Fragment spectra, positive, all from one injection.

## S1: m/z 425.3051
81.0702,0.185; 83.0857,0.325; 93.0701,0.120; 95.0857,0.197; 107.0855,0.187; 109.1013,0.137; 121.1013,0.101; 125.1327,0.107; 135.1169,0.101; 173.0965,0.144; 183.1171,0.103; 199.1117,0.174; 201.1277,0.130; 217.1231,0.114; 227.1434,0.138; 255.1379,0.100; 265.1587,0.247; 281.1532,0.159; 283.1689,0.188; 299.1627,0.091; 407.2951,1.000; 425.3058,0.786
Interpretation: Composition C28H41O3+; not identified further. Class: Steroids and steroid derivatives. Retention time: 771 s.
Assigned peaks: m/z 425.3058 C28H41O3+ (precursor); m/z 407.2951 C28H39O2+ loss of H2O; m/z 283.1689 C19H23O2+; m/z 281.1532 C19H21O2+; m/z 265.1587 C19H21O+; m/z 255.1379 C17H19O2+; m/z 227.1434 C16H19O+; m/z 217.1231 C14H17O2+; m/z 201.1277 C14H17O+; m/z 199.1117 C14H15O+; m/z 183.1171 C14H15+; m/z 173.0965 C12H13O+; m/z 135.1169 C10H15+; m/z 125.1327 C9H17+; m/z 121.1013 C9H13+; m/z 109.1013 C8H13+; m/z 107.0855 C8H11+; m/z 95.0857 C7H11+; m/z 93.0701 C7H9+; m/z 83.0857 C6H11+; m/z 81.0702 C6H9+

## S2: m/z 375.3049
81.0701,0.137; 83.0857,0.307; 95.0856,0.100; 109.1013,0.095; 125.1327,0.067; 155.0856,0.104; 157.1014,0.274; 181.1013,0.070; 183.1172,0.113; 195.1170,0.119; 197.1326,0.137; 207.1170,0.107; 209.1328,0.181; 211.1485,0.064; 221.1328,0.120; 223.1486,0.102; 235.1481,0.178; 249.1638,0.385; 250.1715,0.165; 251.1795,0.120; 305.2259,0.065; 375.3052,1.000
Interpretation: Composition C28H39+; not identified further. Retention time: 777 s.
Assigned peaks: m/z 375.3052 C28H39+ (precursor); m/z 305.2259 C23H29+ loss of C5H10; m/z 251.1795 C19H23+; m/z 250.1715 C19H22+•; m/z 249.1638 C19H21+; m/z 235.1481 C18H19+; m/z 223.1486 C17H19+; m/z 221.1328 C17H17+; m/z 211.1485 C16H19+; m/z 209.1328 C16H17+; m/z 207.1170 C16H15+; m/z 197.1326 C15H17+; m/z 195.1170 C15H15+; m/z 183.1172 C14H15+; m/z 181.1013 C14H13+; m/z 157.1014 C12H13+; m/z 155.0856 C12H11+; m/z 125.1327 C9H17+; m/z 109.1013 C8H13+; m/z 95.0856 C7H11+; m/z 83.0857 C6H11+; m/z 81.0701 C6H9+

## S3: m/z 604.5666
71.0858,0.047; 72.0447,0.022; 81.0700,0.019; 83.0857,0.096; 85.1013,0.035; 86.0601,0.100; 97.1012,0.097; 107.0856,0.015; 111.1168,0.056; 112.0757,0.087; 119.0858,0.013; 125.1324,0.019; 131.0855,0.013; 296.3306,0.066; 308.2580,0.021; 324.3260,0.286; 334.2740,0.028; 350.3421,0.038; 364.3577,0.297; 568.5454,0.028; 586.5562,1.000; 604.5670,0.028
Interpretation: Composition C39H74NO3+; not identified further. Retention time: 777 s.
Assigned peaks: m/z 604.5670 C39H74NO3+ (precursor); m/z 586.5562 C39H72NO2+ loss of H2O; m/z 364.3577 C24H46NO+; m/z 324.3260 C21H42NO+; m/z 296.3306 C20H42N+; m/z 112.0757 C6H10NO+; m/z 111.1168 C8H15+; m/z 97.1012 C7H13+; m/z 86.0601 C4H8NO+; m/z 83.0857 C6H11+; m/z 71.0858 C5H11+

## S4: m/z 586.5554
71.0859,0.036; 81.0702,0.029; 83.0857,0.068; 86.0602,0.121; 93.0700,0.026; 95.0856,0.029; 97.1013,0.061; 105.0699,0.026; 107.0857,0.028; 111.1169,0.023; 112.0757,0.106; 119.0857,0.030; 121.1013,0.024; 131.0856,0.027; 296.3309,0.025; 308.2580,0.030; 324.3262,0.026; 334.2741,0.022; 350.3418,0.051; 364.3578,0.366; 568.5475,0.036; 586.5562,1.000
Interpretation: Ion formula probably C39H72NO2+. Possibly an in-source product of S3. Retention time: 781 s.
Assigned peaks: m/z 586.5562 C39H72NO2+ (precursor); m/z 568.5475 C39H70NO+ loss of H2O; m/z 364.3578 C24H46NO+; m/z 350.3418 C23H44NO+; m/z 334.2741 C21H36NO2+; m/z 324.3262 C21H42NO+; m/z 308.2580 C19H34NO2+; m/z 296.3309 C20H42N+; m/z 131.0856 C10H11+; m/z 121.1013 C9H13+; m/z 119.0857 C9H11+; m/z 112.0757 C6H10NO+; m/z 111.1169 C8H15+; m/z 107.0857 C8H11+; m/z 105.0699 C8H9+; m/z 97.1013 C7H13+; m/z 95.0856 C7H11+; m/z 93.0700 C7H9+; m/z 86.0602 C4H8NO+; m/z 83.0857 C6H11+; m/z 81.0702 C6H9+; m/z 71.0859 C5H11+

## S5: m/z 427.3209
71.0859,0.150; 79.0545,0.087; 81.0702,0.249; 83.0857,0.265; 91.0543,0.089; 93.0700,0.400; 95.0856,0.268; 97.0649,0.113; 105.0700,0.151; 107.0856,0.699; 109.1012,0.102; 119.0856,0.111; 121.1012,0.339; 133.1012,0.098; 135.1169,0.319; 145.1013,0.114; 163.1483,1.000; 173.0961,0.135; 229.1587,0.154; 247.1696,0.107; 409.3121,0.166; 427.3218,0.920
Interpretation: Composition C28H43O3+; not identified further. Retention time: 784 s.
Assigned peaks: m/z 427.3218 C28H43O3+ (precursor); m/z 247.1696 C16H23O2+; m/z 229.1587 C16H21O+; m/z 173.0961 C12H13O+; m/z 163.1483 C12H19+; m/z 145.1013 C11H13+; m/z 135.1169 C10H15+; m/z 133.1012 C10H13+; m/z 121.1012 C9H13+; m/z 119.0856 C9H11+; m/z 109.1012 C8H13+; m/z 107.0856 C8H11+; m/z 105.0700 C8H9+; m/z 97.0649 C6H9O+; m/z 95.0856 C7H11+; m/z 93.0700 C7H9+; m/z 91.0543 C7H7+; m/z 83.0857 C6H11+; m/z 81.0702 C6H9+; m/z 79.0545 C6H7+; m/z 71.0859 C5H11+

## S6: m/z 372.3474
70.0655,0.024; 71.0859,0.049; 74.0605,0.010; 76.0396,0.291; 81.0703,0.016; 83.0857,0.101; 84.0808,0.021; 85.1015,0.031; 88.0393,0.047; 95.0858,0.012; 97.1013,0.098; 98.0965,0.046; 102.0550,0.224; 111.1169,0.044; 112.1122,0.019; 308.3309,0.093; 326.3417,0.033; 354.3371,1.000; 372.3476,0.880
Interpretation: Ion C22H46NO3+, likely [M+H]+ of C22H45NO3; structure open. Class: Carboxylic acids and derivatives. Retention time: 788 s.
Assigned peaks: m/z 372.3476 C22H46NO3+ (precursor); m/z 354.3371 C22H44NO2+ loss of H2O; m/z 308.3309 C21H42N+ loss of CH2O2 + H2O; m/z 111.1169 C8H15+; m/z 102.0550 C4H8NO2+; m/z 98.0965 C6H12N+; m/z 97.1013 C7H13+; m/z 88.0393 C3H6NO2+; m/z 83.0857 C6H11+; m/z 76.0396 C2H6NO2+; m/z 71.0859 C5H11+

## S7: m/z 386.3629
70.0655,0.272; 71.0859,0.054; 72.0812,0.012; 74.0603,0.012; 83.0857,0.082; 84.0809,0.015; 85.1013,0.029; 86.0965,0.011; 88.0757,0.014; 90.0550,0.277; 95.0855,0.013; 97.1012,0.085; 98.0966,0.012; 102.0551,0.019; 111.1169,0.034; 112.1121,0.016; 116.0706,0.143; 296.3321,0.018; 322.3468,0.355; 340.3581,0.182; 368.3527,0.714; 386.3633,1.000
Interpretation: Ion C23H48NO3+, likely [M+H]+ of C23H47NO3; structure open. Retention time: 789 s.
Assigned peaks: m/z 386.3633 C23H48NO3+ (precursor); m/z 368.3527 C23H46NO2+ loss of H2O; m/z 340.3581 C22H46NO+ loss of CH2O2; m/z 322.3468 C22H44N+ loss of CH2O2 + H2O; m/z 116.0706 C5H10NO2+; m/z 111.1169 C8H15+; m/z 97.1012 C7H13+; m/z 90.0550 C3H8NO2+; m/z 85.1013 C6H13+; m/z 83.0857 C6H11+; m/z 71.0859 C5H11+; m/z 70.0655 C4H8N+

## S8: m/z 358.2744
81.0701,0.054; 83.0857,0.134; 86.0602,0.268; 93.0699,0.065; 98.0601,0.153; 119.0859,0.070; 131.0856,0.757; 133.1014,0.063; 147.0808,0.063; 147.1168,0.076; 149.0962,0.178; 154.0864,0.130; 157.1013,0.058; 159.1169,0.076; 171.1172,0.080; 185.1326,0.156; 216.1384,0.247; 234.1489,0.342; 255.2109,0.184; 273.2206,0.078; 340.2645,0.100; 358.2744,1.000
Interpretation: Ion C23H36NO2+, likely [M+H]+ of C23H35NO2; structure open. Retention time: 793 s.
Assigned peaks: m/z 358.2744 C23H36NO2+ (precursor); m/z 340.2645 C23H34NO+ loss of H2O; m/z 273.2206 C19H29O+ loss of C4H7NO; m/z 255.2109 C19H27+; m/z 234.1489 C14H20NO2+; m/z 216.1384 C14H18NO+; m/z 185.1326 C14H17+; m/z 171.1172 C13H15+; m/z 159.1169 C12H15+; m/z 157.1013 C12H13+; m/z 154.0864 C8H12NO2+; m/z 149.0962 C10H13O+; m/z 147.1168 C11H15+; m/z 147.0808 C10H11O+; m/z 133.1014 C10H13+; m/z 131.0856 C10H11+; m/z 119.0859 C9H11+; m/z 98.0601 C5H8NO+; m/z 93.0699 C7H9+; m/z 86.0602 C4H8NO+; m/z 83.0857 C6H11+; m/z 81.0701 C6H9+

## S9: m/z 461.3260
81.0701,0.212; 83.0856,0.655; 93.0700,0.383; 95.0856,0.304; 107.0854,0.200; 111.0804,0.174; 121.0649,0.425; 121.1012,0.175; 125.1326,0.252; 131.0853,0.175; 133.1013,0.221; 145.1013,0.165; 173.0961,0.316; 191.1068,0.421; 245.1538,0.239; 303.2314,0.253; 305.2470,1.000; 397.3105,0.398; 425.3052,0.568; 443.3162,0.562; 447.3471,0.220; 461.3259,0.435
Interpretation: Composition C28H45O5+; not identified further. Retention time: 794 s.
Assigned peaks: m/z 461.3259 C28H45O5+ (precursor); m/z 443.3162 C28H43O4+ loss of H2O; m/z 425.3052 C28H41O3+ loss of 2 H2O; m/z 397.3105 C27H41O2+ loss of CH2O2 + H2O; m/z 305.2470 C20H33O2+; m/z 303.2314 C20H31O2+; m/z 245.1538 C16H21O2+; m/z 191.1068 C12H15O2+; m/z 173.0961 C12H13O+; m/z 145.1013 C11H13+; m/z 133.1013 C10H13+; m/z 131.0853 C10H11+; m/z 125.1326 C9H17+; m/z 121.1012 C9H13+; m/z 121.0649 C8H9O+; m/z 111.0804 C7H11O+; m/z 107.0854 C8H11+; m/z 95.0856 C7H11+; m/z 93.0700 C7H9+; m/z 83.0856 C6H11+; m/z 81.0701 C6H9+

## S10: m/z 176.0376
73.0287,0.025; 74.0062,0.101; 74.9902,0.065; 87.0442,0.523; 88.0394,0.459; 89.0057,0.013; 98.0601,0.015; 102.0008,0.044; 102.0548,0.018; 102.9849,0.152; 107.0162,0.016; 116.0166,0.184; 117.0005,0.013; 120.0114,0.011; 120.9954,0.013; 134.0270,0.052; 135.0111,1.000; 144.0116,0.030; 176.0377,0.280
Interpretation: Composition C6H10NO3S+; not identified further. Retention time: 797 s.
Assigned peaks: m/z 176.0377 C6H10NO3S+ (precursor); m/z 135.0111 C4H7O3S+ loss of C2H3N; m/z 134.0270 C4H8NO2S+ loss of C2H2O; m/z 116.0166 C4H6NOS+ loss of C2H4O2; m/z 102.9849 C3H3O2S+ loss of C3H7NO; m/z 102.0008 C3H4NOS+ loss of C3H6O2; m/z 88.0394 C3H6NO2+ loss of C3H4OS; m/z 87.0442 C4H7O2+ loss of C2H3NOS; m/z 74.9902 C2H3OS+; m/z 74.0062 C2H4NS+

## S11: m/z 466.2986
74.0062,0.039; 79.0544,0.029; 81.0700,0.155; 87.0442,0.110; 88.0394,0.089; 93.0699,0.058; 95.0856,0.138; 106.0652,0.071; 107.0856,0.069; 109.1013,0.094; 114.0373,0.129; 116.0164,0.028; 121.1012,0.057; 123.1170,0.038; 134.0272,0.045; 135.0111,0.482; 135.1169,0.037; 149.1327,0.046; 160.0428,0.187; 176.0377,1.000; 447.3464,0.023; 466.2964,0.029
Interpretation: Ion formula probably C26H44NO4S+. Retention time: 797 s.
Assigned peaks: m/z 466.2964 C26H44NO4S+ (precursor); m/z 176.0377 C6H10NO3S+; m/z 160.0428 C6H10NO2S+; m/z 149.1327 C11H17+; m/z 135.0111 C4H7O3S+; m/z 134.0272 C4H8NO2S+; m/z 121.1012 C9H13+; m/z 114.0373 C5H8NS+; m/z 109.1013 C8H13+; m/z 107.0856 C8H11+; m/z 106.0652 C7H8N+; m/z 95.0856 C7H11+; m/z 93.0699 C7H9+; m/z 88.0394 C3H6NO2+; m/z 87.0442 C4H7O2+; m/z 81.0700 C6H9+

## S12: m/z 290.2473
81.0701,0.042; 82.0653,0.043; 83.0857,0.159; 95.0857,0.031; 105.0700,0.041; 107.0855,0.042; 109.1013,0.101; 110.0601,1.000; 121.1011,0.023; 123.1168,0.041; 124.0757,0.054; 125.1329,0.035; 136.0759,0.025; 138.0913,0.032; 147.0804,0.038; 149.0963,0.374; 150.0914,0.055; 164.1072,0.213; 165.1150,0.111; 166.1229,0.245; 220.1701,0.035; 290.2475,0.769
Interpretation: Ion C19H32NO+, likely [M+H]+ of C19H31NO; structure open. Retention time: 798 s.
Assigned peaks: m/z 290.2475 C19H32NO+ (precursor); m/z 166.1229 C10H16NO+; m/z 165.1150 C10H15NO+•; m/z 164.1072 C10H14NO+; m/z 150.0914 C9H12NO+; m/z 149.0963 C10H13O+; m/z 124.0757 C7H10NO+; m/z 123.1168 C9H15+; m/z 110.0601 C6H8NO+; m/z 109.1013 C8H13+; m/z 107.0855 C8H11+; m/z 105.0700 C8H9+; m/z 83.0857 C6H11+; m/z 82.0653 C5H8N+; m/z 81.0701 C6H9+

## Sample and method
Source: Penicillium
MS platform: Q Exactive
Preparation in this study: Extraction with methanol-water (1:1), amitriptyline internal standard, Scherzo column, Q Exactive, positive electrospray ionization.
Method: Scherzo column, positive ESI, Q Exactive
Extract: methanol-water (1:1)
Material: fungal Mycelia
Time: 1 week
Title: Tomato Endophyte Positive Mode
